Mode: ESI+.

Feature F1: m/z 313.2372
71.086 (43, C5H11+), 99.081 (65, C6H11O+), 109.101 (45, C8H13+), 125.096 (42, C8H13O+ (loss of C10H20O3)), 135.117 (35, C10H15+ (loss of C8H18O4)), 141.127 (84, C9H17O+ (loss of C9H16O3)), 169.122 (50, C10H17O2+ (loss of C8H16O2)), 277.216 (100, C18H29O2+ (loss of 2 H2O)), 294.214 (58), 295.226 (83)
Assignment: Ion formula C18H33O4+; adduct and structure open. Estimated probability 1.00. Observed at 5.7 min.

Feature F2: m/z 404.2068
69.034 (12, C4H5O+), 105.070 (100, C8H9+), 106.073 (7), 111.044 (4, C6H7O2+), 119.049 (7, C8H7O+), 121.065 (47, C8H9O+), 129.055 (9, C6H9O3+), 147.065 (8, C6H11O4+)
Assignment: Ion formula C22H30NO6+; adduct and structure open. Estimated probability 1.00. Observed at 5.7 min.

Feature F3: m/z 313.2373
71.086 (75, C5H11+), 81.070 (47, C6H9+), 95.086 (48, C7H11+), 99.081 (100, C6H11O+), 141.127 (82, C9H17O+ (loss of C9H16O3)), 169.122 (46, C10H17O2+ (loss of C8H16O2)), 277.216 (77, C18H29O2+ (loss of 2 H2O)), 293.211 (44), 294.214 (77), 295.226 (68)
Assignment: Ion formula C18H33O4+; adduct and structure open. Estimated probability 1.00. Observed at 5.8 min.

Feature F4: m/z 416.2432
105.070 (42, C8H9+), 144.065 (34, C6H10NO3+), 152.034 (82, C7H6NO3+), 152.070 (32, C8H10NO2+), 173.132 (62, C13H17+), 188.055 (100, C7H10NO5+), 227.179 (38, C17H23+ (loss of C7H11NO5)), 229.195 (31, C17H25+ (loss of C7H9NO5)), 245.190 (53, C17H25O+ (loss of C7H9NO4)), 398.232 (34)
Assignment: Ion C24H34NO5+, likely [M+H]+ of C24H33NO5; structure open. Estimated probability 0.95. Observed at 5.8 min.

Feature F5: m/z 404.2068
69.034 (11, C4H5O+), 105.070 (100, C8H9+), 106.074 (8), 111.044 (4, C6H7O2+), 119.049 (6, C8H7O+), 121.065 (41, C8H9O+), 129.055 (8, C6H9O3+), 147.065 (7, C6H11O4+)
Assignment: Ion formula C22H30NO6+; adduct and structure open. Estimated probability 1.00. Observed at 5.8 min.

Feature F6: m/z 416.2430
73.029 (29, C3H5O2+), 81.071 (37, C6H9+), 105.070 (100, C8H9+), 119.049 (34, C8H7O+), 119.086 (42, C9H11+), 121.065 (30, C8H9O+), 152.034 (54, C7H6NO3+), 173.132 (42, C13H17+), 188.055 (64, C7H10NO5+), 242.153 (30)
Assignment: Ion C24H34NO5+, likely [M+H]+ of C24H33NO5; structure open. Estimated probability 0.93. Observed at 5.8 min.

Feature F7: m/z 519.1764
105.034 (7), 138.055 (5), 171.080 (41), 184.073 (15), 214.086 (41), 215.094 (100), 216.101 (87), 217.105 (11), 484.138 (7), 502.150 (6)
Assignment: No annotation. Observed at 5.9 min.

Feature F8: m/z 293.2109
55.019 (28, C3H3O+), 81.070 (27, C6H9+), 95.050 (25, C6H7O+ (loss of C12H22O2)), 95.086 (26, C7H11+ (loss of C11H18O3)), 125.096 (100, C8H13O+ (loss of C10H16O2)), 137.096 (24, C9H13O+ (loss of C9H16O2)), 151.112 (36, C10H15O+ (loss of C8H14O2)), 177.127 (24, C12H17O+ (loss of C6H12O2)), 275.200 (44, C18H27O2+ (loss of H2O)), 293.211 (88, C18H29O3+ precursor)
Assignment: Ion formula C18H29O3+; adduct and structure open. Likely class: Fatty Acyls. Estimated probability 1.00. Observed at 5.9 min.

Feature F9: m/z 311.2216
55.019 (32, C3H3O+), 55.055 (20, C4H7+), 67.055 (21, C5H7+), 81.070 (25, C6H9+), 95.086 (26, C7H11+), 109.101 (21, C8H13+), 125.096 (100, C8H13O+ (loss of C10H18O3)), 151.112 (22, C10H15O+ (loss of C8H16O3)), 275.200 (19), 293.211 (32)
Assignment: Ion formula C18H31O4+; adduct and structure open. Estimated probability 1.00. Observed at 5.9 min.

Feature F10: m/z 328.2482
55.019 (5, C3H3O+), 55.055 (4, C4H7+), 60.045 (6), 74.061 (100), 81.071 (5, C6H9+), 95.086 (5, C7H11+), 109.101 (6, C8H13+), 125.096 (34, C8H13O+), 151.112 (6, C10H15O+ (loss of C8H19NO3)), 282.279 (5)
Assignment: Ion formula C18H34NO4+; adduct and structure open. Estimated probability 1.00. Observed at 5.9 min.

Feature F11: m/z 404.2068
60.045 (11), 69.034 (12, C4H5O+), 86.061 (12), 105.070 (100, C8H9+), 106.074 (8), 111.044 (5, C6H7O2+), 121.065 (48, C8H9O+), 129.055 (11, C6H9O3+), 147.065 (7, C6H11O4+), 148.097 (38)
Assignment: Ion formula C22H30NO6+; adduct and structure open. Estimated probability 1.00. Observed at 5.9 min.

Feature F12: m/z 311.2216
55.019 (30, C3H3O+), 67.055 (27, C5H7+), 81.070 (35, C6H9+), 83.086 (23, C6H11+), 95.086 (37, C7H11+), 99.081 (23, C6H11O+), 109.101 (30, C8H13+), 125.096 (100, C8H13O+ (loss of C10H18O3)), 275.200 (25), 293.211 (27, C18H29O3+ (loss of H2O))
Assignment: Ion formula C18H31O4+; adduct and structure open. Estimated probability 1.00. Observed at 6.0 min.
Structure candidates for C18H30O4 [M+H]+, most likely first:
0.10 Sterebin A, CC(=O)C=CC1C(C)(O)C(O)C(O)C2C(C)(C)CCCC21C
0.90 none of these

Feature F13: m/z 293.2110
69.071 (42, C5H9+), 71.086 (68, C5H11+), 81.070 (52, C6H9+), 95.086 (43, C7H11+ (loss of C11H18O3)), 99.081 (82, C6H11O+ (loss of C12H18O2)), 119.049 (53, C8H7O+ (loss of C10H22O2)), 125.096 (100, C8H13O+ (loss of C10H16O2)), 151.112 (48, C10H15O+ (loss of C8H14O2)), 275.200 (54, C18H27O2+ (loss of H2O)), 293.211 (92, C18H29O3+ precursor)
Assignment: Ion formula C18H29O3+; adduct and structure open. Estimated probability 1.00. Observed at 6.0 min.

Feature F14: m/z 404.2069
69.034 (11, C4H5O+), 105.070 (100, C8H9+), 106.074 (8), 111.044 (5, C6H7O2+), 119.049 (5, C8H7O+), 121.065 (47, C8H9O+), 122.068 (4), 129.055 (9, C6H9O3+), 147.065 (7, C6H11O4+)
Assignment: Ion formula C22H30NO6+; adduct and structure open. Estimated probability 1.00. Observed at 6.0 min.

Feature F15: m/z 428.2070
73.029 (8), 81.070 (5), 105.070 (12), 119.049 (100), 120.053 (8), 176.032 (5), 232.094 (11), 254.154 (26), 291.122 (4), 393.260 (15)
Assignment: No annotation. Observed at 6.0 min.

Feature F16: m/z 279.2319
67.055 (65, C5H7+), 69.071 (11, C5H9+), 81.070 (100, C6H9+ (loss of C12H22O2)), 95.086 (97, C7H11+ (loss of C11H20O2)), 109.101 (47, C8H13+ (loss of C10H18O2)), 111.021 (22), 123.117 (34, C9H15+ (loss of C9H16O2)), 137.132 (20, C10H17+ (loss of C8H14O2)), 173.132 (10), 279.231 (17, C18H31O2+ precursor)
Assignment: Ion formula C18H31O2+; adduct and structure open. Likely class: Fatty Acyls. Estimated probability 1.00. Observed at 6.0 min.

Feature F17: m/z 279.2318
67.055 (66, C5H7+), 69.071 (11, C5H9+), 81.070 (96, C6H9+ (loss of C12H22O2)), 95.086 (100, C7H11+ (loss of C11H20O2)), 109.101 (44, C8H13+ (loss of C10H18O2)), 121.101 (11, C9H13+ (loss of C9H18O2)), 123.117 (32, C9H15+ (loss of C9H16O2)), 137.132 (19, C10H17+ (loss of C8H14O2)), 173.132 (10), 279.231 (14, C18H31O2+ precursor)
Assignment: Ion formula C18H31O2+; adduct and structure open. Likely class: Fatty Acyls. Estimated probability 1.00. Observed at 6.1 min.

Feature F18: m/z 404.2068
69.034 (12, C4H5O+), 105.070 (100, C8H9+), 106.074 (8), 111.044 (4, C6H7O2+), 119.049 (6, C8H7O+), 121.065 (49, C8H9O+), 129.055 (9, C6H9O3+), 147.065 (8, C6H11O4+)
Assignment: Ion formula C22H30NO6+; adduct and structure open. Estimated probability 1.00. Observed at 6.1 min.

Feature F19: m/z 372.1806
83.050 (19, C5H7O+), 105.070 (4, C8H9+), 116.071 (9), 119.049 (100, C8H7O+), 120.053 (7), 173.096 (7, C12H13O+ (loss of C9H13NO4)), 219.101 (31, C13H15O3+ (loss of C8H11NO2))
Assignment: Ion C21H26NO5+, likely [M+NH4]+ of C21H22O5; structure open. Likely class: Benzene and substituted derivatives. Estimated probability 0.95. Observed at 6.1 min.
Structure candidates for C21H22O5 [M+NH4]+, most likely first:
0.04 Cc1ccc(C(=O)OC2COC(C)C2OC(=O)c2ccc(C)cc2)cc1 (in silico)
0.04 Cc1ccc(C(=O)OCC2CCC(OC(=O)c3ccc(C)cc3)O2)cc1
0.03 Cc1ccc(C(=O)OCC2OCCC2OC(=O)c2ccc(C)cc2)cc1 (in silico)
0.89 none of these

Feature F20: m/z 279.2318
67.055 (63, C5H7+), 81.070 (100, C6H9+ (loss of C12H22O2)), 95.086 (96, C7H11+ (loss of C11H20O2)), 109.101 (44, C8H13+ (loss of C10H18O2)), 121.101 (10, C9H13+ (loss of C9H18O2)), 123.117 (27, C9H15+ (loss of C9H16O2)), 135.117 (13, C10H15+ (loss of C8H16O2)), 137.133 (18, C10H17+ (loss of C8H14O2)), 173.133 (12), 279.231 (16, C18H31O2+ precursor)
Assignment: Ion formula C18H31O2+; adduct and structure open. Likely class: Fatty Acyls. Estimated probability 1.00. Observed at 6.1 min.

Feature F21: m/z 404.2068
69.034 (12, C4H5O+), 73.029 (5, C3H5O2+), 93.070 (4, C7H9+), 105.070 (100, C8H9+), 106.073 (9), 111.044 (6, C6H7O2+), 119.049 (7, C8H7O+), 121.065 (51, C8H9O+), 129.055 (10, C6H9O3+), 147.065 (8, C6H11O4+)
Assignment: Ion C22H30NO6+, likely [M+NH4]+ of C22H26O6; structure open. Estimated probability 0.96. Observed at 6.1 min.
Structure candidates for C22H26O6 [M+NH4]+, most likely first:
0.47 Cc1ccc(C2OC3COC(c4ccc(C)cc4)OC3C(C(O)CO)O2)cc1
0.09 Cc1ccc(C2OCC(C(O)C(O)C3COC(c4ccc(C)cc4)O3)O2)cc1
0.04 Cc1ccccc1C1OC2COC(c3ccccc3C)OC2C(C(O)CO)O1
0.03 Cc1ccc(C2OCC(C3OC(c4ccc(C)cc4)OC3C(O)CO)O2)cc1
0.37 none of these

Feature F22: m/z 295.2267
67.055 (40, C5H7+), 81.070 (63, C6H9+), 93.070 (41, C7H9+), 95.086 (48, C7H11+), 109.101 (32, C8H13+ (loss of C10H18O3)), 111.081 (100, C7H11O+ (loss of C11H20O2)), 121.101 (35, C9H13+ (loss of C9H18O3)), 135.117 (34, C10H15+ (loss of C8H16O3)), 137.096 (37, C9H13O+ (loss of C9H18O2)), 277.216 (53)
Assignment: Ion formula C18H31O3+; adduct and structure open. Estimated probability 1.00. Observed at 6.2 min.

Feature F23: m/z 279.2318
67.055 (72, C5H7+), 81.070 (97, C6H9+ (loss of C12H22O2)), 93.070 (15, C7H9+ (loss of C11H22O2)), 95.086 (100, C7H11+ (loss of C11H20O2)), 109.101 (46, C8H13+ (loss of C10H18O2)), 123.117 (29, C9H15+ (loss of C9H16O2)), 135.117 (14, C10H15+ (loss of C8H16O2)), 137.132 (19, C10H17+ (loss of C8H14O2)), 173.132 (14), 279.231 (16, C18H31O2+ precursor)
Assignment: Ion formula C18H31O2+; adduct and structure open. Likely class: Fatty Acyls. Estimated probability 1.00. Observed at 6.2 min.

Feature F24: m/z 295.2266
71.086 (60, C5H11+), 81.070 (49, C6H9+), 93.070 (40, C7H9+), 95.086 (37, C7H11+), 99.081 (70, C6H11O+ (loss of C12H20O2)), 107.086 (32, C8H11+ (loss of C10H20O3)), 121.101 (42, C9H13+ (loss of C9H18O3)), 135.117 (50, C10H15+ (loss of C8H16O3)), 179.143 (100, C12H19O+ (loss of C6H12O2)), 277.216 (38, C18H29O2+ (loss of H2O))
Assignment: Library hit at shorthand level: FA 18:3;O | C18H30O3 | [M+H]+. Compound class: fatty acid. Observed at 6.2 min.

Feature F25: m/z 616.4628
57.071 (15, C4H9+), 71.086 (23, C5H11+), 73.065 (7, C4H9O+), 85.102 (24, C6H13+), 87.045 (7, C4H7O2+), 89.060 (100, C4H9O2+), 117.091 (5, C6H13O2+), 133.086 (41, C6H13O3+), 177.112 (8, C8H17O4+)
Assignment: Ion C30H66NO11+, likely [M+NH4]+ of C30H62O11; structure open. Likely class: Organooxygen compounds. Estimated probability 0.99. Observed at 6.2 min.
Structure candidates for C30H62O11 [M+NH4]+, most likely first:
0.46 CCCCCCCCCCOCCOCCOCCOCCOCCOCCOCCOCCOCCOCCO
0.54 none of these

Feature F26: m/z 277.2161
67.055 (73, C5H7+), 69.071 (54, C5H9+), 81.070 (89, C6H9+ (loss of C12H20O2)), 93.070 (74, C7H9+ (loss of C11H20O2)), 95.050 (49, C6H7O+ (loss of C12H22O)), 95.086 (58, C7H11+ (loss of C11H18O2)), 107.086 (56, C8H11+ (loss of C10H18O2)), 109.101 (42, C8H13+ (loss of C10H16O2)), 151.112 (91, C10H15O+ (loss of C8H14O)), 277.216 (100, C18H29O2+ precursor)
Assignment: Ion formula C18H29O2+; adduct and structure open. Estimated probability 1.00. Observed at 6.3 min.

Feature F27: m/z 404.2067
69.034 (11, C4H5O+), 105.070 (100, C8H9+), 106.074 (8), 111.044 (5, C6H7O2+), 119.049 (7, C8H7O+), 121.065 (49, C8H9O+), 129.055 (10, C6H9O3+), 146.117 (9), 147.065 (9, C6H11O4+), 283.263 (6)
Assignment: Ion C22H30NO6+, likely [M+NH4]+ of C22H26O6; structure open. Estimated probability 0.95. Observed at 6.4 min.
Structure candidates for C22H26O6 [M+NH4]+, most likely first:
0.47 Cc1ccc(C2OC3COC(c4ccc(C)cc4)OC3C(C(O)CO)O2)cc1
0.09 Cc1ccc(C2OCC(C(O)C(O)C3COC(c4ccc(C)cc4)O3)O2)cc1
0.04 Cc1ccccc1C1OC2COC(c3ccccc3C)OC2C(C(O)CO)O1
0.03 Cc1ccc(C2OCC(C3OC(c4ccc(C)cc4)OC3C(O)CO)O2)cc1
0.37 none of these

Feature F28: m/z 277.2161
67.055 (57, C5H7+), 81.070 (90, C6H9+ (loss of C12H20O2)), 93.070 (60, C7H9+ (loss of C11H20O2)), 95.086 (73, C7H11+ (loss of C11H18O2)), 107.086 (53, C8H11+ (loss of C10H18O2)), 109.101 (47, C8H13+ (loss of C10H16O2)), 121.101 (40, C9H13+ (loss of C9H16O2)), 135.117 (39, C10H15+ (loss of C8H14O2)), 151.112 (52, C10H15O+ (loss of C8H14O)), 277.216 (100, C18H29O2+ precursor)
Assignment: Ion formula C18H29O2+; adduct and structure open. Estimated probability 1.00. Observed at 6.4 min.

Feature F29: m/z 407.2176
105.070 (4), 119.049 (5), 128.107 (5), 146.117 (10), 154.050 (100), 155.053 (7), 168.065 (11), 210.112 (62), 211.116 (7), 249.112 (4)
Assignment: No annotation. Observed at 6.4 min.

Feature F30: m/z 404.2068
67.055 (7, C5H7+), 69.034 (13, C4H5O+), 105.070 (100, C8H9+), 106.074 (8), 119.049 (19, C8H7O+), 121.065 (45, C8H9O+), 129.055 (10, C6H9O3+), 146.117 (15), 147.065 (9, C6H11O4+), 283.263 (9)
Assignment: Ion C22H30NO6+, likely [M+NH4]+ of C22H26O6; structure open. Estimated probability 0.94. Observed at 6.4 min.
Structure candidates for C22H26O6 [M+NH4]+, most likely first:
0.47 Cc1ccc(C2OC3COC(c4ccc(C)cc4)OC3C(C(O)CO)O2)cc1
0.09 Cc1ccc(C2OCC(C(O)C(O)C3COC(c4ccc(C)cc4)O3)O2)cc1
0.04 Cc1ccccc1C1OC2COC(c3ccccc3C)OC2C(C(O)CO)O1
0.03 Cc1ccc(C2OCC(C3OC(c4ccc(C)cc4)OC3C(O)CO)O2)cc1
0.37 none of these

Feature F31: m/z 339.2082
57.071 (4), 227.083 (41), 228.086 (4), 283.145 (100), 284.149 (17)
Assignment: Unknown. Observed at 6.6 min.

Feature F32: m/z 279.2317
67.055 (71, C5H7+), 71.086 (42, C5H11+), 81.070 (99, C6H9+ (loss of C12H22O2)), 95.086 (100, C7H11+ (loss of C11H20O2)), 99.081 (55, C6H11O+ (loss of C12H20O)), 109.101 (58, C8H13+ (loss of C10H18O2)), 123.117 (31, C9H15+ (loss of C9H16O2)), 147.117 (38, C11H15+ (loss of C7H16O2)), 149.023 (57), 279.231 (40, C18H31O2+ precursor)
Assignment: Ion formula C18H31O2+; adduct and structure open. Likely class: Fatty Acyls. Estimated probability 1.00. Observed at 6.6 min.

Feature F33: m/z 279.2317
67.055 (57, C5H7+), 69.071 (26, C5H9+), 71.086 (38, C5H11+), 81.070 (100, C6H9+ (loss of C12H22O2)), 95.086 (90, C7H11+ (loss of C11H20O2)), 99.081 (41, C6H11O+ (loss of C12H20O)), 109.101 (48, C8H13+ (loss of C10H18O2)), 123.117 (31, C9H15+ (loss of C9H16O2)), 183.138 (35, C11H19O2+ (loss of C7H12)), 279.232 (43, C18H31O2+ precursor)
Assignment: Ion formula C18H31O2+; adduct and structure open. Likely class: Fatty Acyls. Estimated probability 1.00. Observed at 6.7 min.

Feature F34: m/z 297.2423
67.055 (20, C5H7+), 69.071 (30, C5H9+), 81.070 (30, C6H9+), 95.086 (38, C7H11+), 109.101 (26, C8H13+ (loss of C10H20O3)), 135.117 (25, C10H15+ (loss of C8H18O3)), 153.127 (66, C10H17O+ (loss of C8H16O2)), 169.159 (26, C11H21O+ (loss of C7H12O2)), 183.138 (100, C11H19O2+ (loss of C7H14O)), 251.237 (25, C17H31O+ (loss of CH2O2))
Assignment: Ion formula C18H33O3+; adduct and structure open. Likely class: Fatty Acyls. Estimated probability 1.00. Observed at 6.7 min.

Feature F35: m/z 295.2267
69.071 (35, C5H9+), 81.070 (40, C6H9+), 95.086 (45, C7H11+), 109.101 (31, C8H13+ (loss of C10H18O3)), 121.101 (27, C9H13+ (loss of C9H18O3)), 135.117 (35, C10H15+ (loss of C8H16O3)), 153.127 (76, C10H17O+ (loss of C8H14O2)), 169.159 (27, C11H21O+ (loss of C7H10O2)), 183.138 (100, C11H19O2+ (loss of C7H12O)), 251.237 (33, C17H31O+ (loss of CO2))
Assignment: Ion formula C18H31O3+; adduct and structure open. Estimated probability 1.00. Observed at 6.7 min.

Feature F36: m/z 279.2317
67.055 (59, C5H7+), 69.071 (83, C5H9+), 81.070 (79, C6H9+ (loss of C12H22O2)), 83.086 (43, C6H11+ (loss of C12H20O2)), 93.070 (43, C7H9+ (loss of C11H22O2)), 95.086 (85, C7H11+ (loss of C11H20O2)), 109.101 (49, C8H13+ (loss of C10H18O2)), 121.101 (37, C9H13+ (loss of C9H18O2)), 135.117 (45, C10H15+ (loss of C8H16O2)), 153.127 (100, C10H17O+ (loss of C8H14O))
Assignment: Ion formula C18H31O2+; adduct and structure open. Likely class: Fatty Acyls. Estimated probability 1.00. Observed at 6.8 min.

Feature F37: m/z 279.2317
67.055 (62, C5H7+), 69.071 (35, C5H9+), 81.070 (96, C6H9+ (loss of C12H22O2)), 95.086 (100, C7H11+ (loss of C11H20O2)), 109.101 (48, C8H13+ (loss of C10H18O2)), 121.101 (24, C9H13+ (loss of C9H18O2)), 123.117 (26, C9H15+ (loss of C9H16O2)), 135.117 (26, C10H15+ (loss of C8H16O2)), 153.127 (25, C10H17O+ (loss of C8H14O)), 279.231 (28, C18H31O2+ precursor)
Assignment: Ion formula C18H31O2+; adduct and structure open. Likely class: Fatty Acyls. Estimated probability 1.00. Observed at 6.8 min.

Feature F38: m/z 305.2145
55.019 (14, C3H3O+), 57.071 (51, C4H9+), 65.006 (8, CH5OS+), 71.086 (52, C5H11+), 73.029 (100, C3H5O2+), 85.102 (36, C6H13+), 89.060 (7), 90.977 (6), 119.016 (69, C4H7O2S+ (loss of C12H26O)), 137.027 (13, C4H9O3S+ (loss of C12H24))
Assignment: Ion C16H33O3S+, likely [M+H]+ of C16H32O3S; structure open. Estimated probability 0.98. Observed at 6.8 min.
Structure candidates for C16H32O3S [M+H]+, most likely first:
0.16 CCCCCCCCCCCCOC(=O)CC[S+](C)[O-] (in silico)
0.84 none of these

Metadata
Organisms in the study include: Alternaria sp. CIGOM4, Penicillium echinulatum CONTIG4, Biatriospora sp. CIGOM2, Penicillium sp. CIGOM10
Instrument: Q Exactive Plus
Study design: Fungal strains from deep-sea sediments of the Gulf of Mexico were grown on rice medium under different temperature and light conditions (OSMAC) to explore chemical diversity and antimicrobial potential. Extracts were profiled by LC-MS/MS and molecular networking.
Sample: material: fungal solid rice culture extract; extract: methanol-chloroform 1:1, defatted with hexane
Study: SELECTED DEEP SEA SEDIMENT FUNGI CIGOM 20211012
Keywords: marine fungi, deep-sea sediments, metabolomics
Accession: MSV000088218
